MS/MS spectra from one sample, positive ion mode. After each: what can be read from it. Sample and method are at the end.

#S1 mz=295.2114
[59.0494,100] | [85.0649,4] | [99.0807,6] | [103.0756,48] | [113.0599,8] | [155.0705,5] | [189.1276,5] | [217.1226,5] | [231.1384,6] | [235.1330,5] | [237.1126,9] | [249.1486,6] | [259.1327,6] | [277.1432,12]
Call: C14H31O6+; most likely C14H30O6 as [M+H]+. No structure assigned. Class: Organooxygen compounds. Estimated probability 0.95. tR 14.3 min.
Annotated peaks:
m/z 155.0705 C8H11O3+
m/z 113.0599 C6H9O2+
m/z 103.0756 C5H11O2+
m/z 99.0807 C6H11O+
m/z 85.0649 C5H9O+
m/z 59.0494 C3H7O+
Possible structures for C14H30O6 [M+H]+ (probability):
CC(O)COC(C)COC(C)COC(C)COCCO (in silico) 0.13
not listed 0.87

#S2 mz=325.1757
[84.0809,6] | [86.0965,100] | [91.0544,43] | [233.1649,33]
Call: Best formula C16H24N2O5 as [M+H]+; not identified further. tR 14.3 min.
Annotated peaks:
m/z 233.1649 C14H21N2O+ loss of C2H4O4
m/z 91.0544 C7H7+
m/z 86.0965 C5H12N+
m/z 84.0809 C5H10N+

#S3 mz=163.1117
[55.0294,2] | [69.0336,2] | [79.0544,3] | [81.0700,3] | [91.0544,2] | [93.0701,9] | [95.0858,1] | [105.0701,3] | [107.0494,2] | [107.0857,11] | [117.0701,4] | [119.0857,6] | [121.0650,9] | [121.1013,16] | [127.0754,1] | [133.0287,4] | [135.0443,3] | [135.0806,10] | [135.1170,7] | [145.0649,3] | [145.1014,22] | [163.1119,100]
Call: Ion formula C11H15O+; adduct and structure open. Estimated probability 1.00. tR 14.4 min.
Annotated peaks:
m/z 163.1119 precursor
m/z 145.1014 C11H13+ loss of H2O
m/z 135.1170 C10H15+ loss of CO
m/z 135.0806 C9H11O+ loss of C2H4
m/z 121.1013 C9H13+ loss of C2H2O
m/z 121.0650 C8H9O+ loss of C3H6
m/z 119.0857 C9H11+ loss of C2H4O
m/z 117.0701 C9H9+ loss of C2H6O
m/z 107.0857 C8H11+ loss of C3H4O
m/z 107.0494 C7H7O+ loss of C4H8
m/z 105.0701 C8H9+ loss of C3H6O
m/z 95.0858 C7H11+ loss of C4H4O
m/z 93.0701 C7H9+ loss of C4H6O
m/z 91.0544 C7H7+ loss of C4H8O
m/z 81.0700 C6H9+ loss of C5H6O
m/z 79.0544 C6H7+ loss of C5H8O
m/z 69.0336 C4H5O+ loss of C7H10

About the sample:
Acquired on: Q Exactive HF
Sample metadata: method: LC-HRMS Q Exactive HF, positive mode; setting: river, Luxembourg monitoring; material: river surface water; extract: solid-phase extraction (HLB disk), acetonitrile/water 10:90
Study: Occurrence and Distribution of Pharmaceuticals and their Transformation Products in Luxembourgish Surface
